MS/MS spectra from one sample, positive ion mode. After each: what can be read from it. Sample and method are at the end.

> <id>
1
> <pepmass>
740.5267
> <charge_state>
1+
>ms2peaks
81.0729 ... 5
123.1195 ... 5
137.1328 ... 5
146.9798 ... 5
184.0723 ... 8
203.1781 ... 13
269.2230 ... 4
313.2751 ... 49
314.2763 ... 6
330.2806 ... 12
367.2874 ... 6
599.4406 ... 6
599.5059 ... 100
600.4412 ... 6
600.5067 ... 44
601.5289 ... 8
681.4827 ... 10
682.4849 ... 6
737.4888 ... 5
Ion formula C41H75NO8P+; adduct and structure open. Likely class: Glycerophospholipids. Observed at 10.8 min.
Peak assignments: 137.1328 = C10H17+ | 313.2751 = C19H37O3+ | 330.2806 = C22H36NO+ | 599.5059 = C39H67O4+ (loss of C2H8NO4P) | 600.4412 = C33H63NO6P+ (loss of C8H12O2) | 681.4827 = C39H70O7P+ (loss of C2H5NO) | 682.4849 = C38H69NO7P+ (loss of C3H6O)

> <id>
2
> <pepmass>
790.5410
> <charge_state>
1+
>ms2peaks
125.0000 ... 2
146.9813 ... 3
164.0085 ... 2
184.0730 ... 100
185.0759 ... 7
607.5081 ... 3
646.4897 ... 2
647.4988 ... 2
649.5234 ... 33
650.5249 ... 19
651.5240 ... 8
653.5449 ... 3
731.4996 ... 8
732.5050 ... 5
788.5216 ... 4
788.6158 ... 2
Ion formula C45H77NO8P+; adduct and structure open. Observed at 10.5 min.
Peak assignments: 649.5234 = C39H72NO4P+• | 731.4996 = C43H72O7P+ (loss of C2H5NO)

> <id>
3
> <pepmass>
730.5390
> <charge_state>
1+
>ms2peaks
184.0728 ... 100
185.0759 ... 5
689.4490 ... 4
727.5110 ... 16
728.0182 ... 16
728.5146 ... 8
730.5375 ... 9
phosphatidylcholine; PC 32:2; C40H76NO8P; [M+H]+. Observed at 10.6 min.

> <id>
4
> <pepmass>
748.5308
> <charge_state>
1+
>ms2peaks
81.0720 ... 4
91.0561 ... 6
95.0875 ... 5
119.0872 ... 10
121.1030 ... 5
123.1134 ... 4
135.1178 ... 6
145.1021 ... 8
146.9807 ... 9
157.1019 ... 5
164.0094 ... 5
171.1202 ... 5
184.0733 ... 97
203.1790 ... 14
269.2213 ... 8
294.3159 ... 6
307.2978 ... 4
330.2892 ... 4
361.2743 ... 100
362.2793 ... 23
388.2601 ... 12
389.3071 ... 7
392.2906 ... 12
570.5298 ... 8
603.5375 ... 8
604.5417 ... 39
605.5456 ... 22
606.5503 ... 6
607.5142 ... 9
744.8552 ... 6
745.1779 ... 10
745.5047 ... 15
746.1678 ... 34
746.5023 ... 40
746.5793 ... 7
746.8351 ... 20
Ion formula C43H75NO7P+; adduct and structure open. Observed at 10.2 min.
Peak assignments: 135.1178 = C10H15+ | 145.1021 = C11H13+ | 157.1019 = C12H13+ | 203.1790 = C15H23+ | 294.3159 = C20H40N+ | 361.2743 = C23H37O3+ | 388.2601 = C20H39NO4P+ | 389.3071 = C25H41O3+ | 392.2906 = C24H40O4+• | 604.5417 = C39H72O4+•

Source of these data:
Sample origin: Mus musculus
Mass spectrometer: impact
Preparation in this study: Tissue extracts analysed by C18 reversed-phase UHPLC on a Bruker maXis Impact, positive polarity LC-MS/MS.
Sample metadata: method: C18 RP-UHPLC positive maXis Impact; material: vagina; treatment: GBS colonization
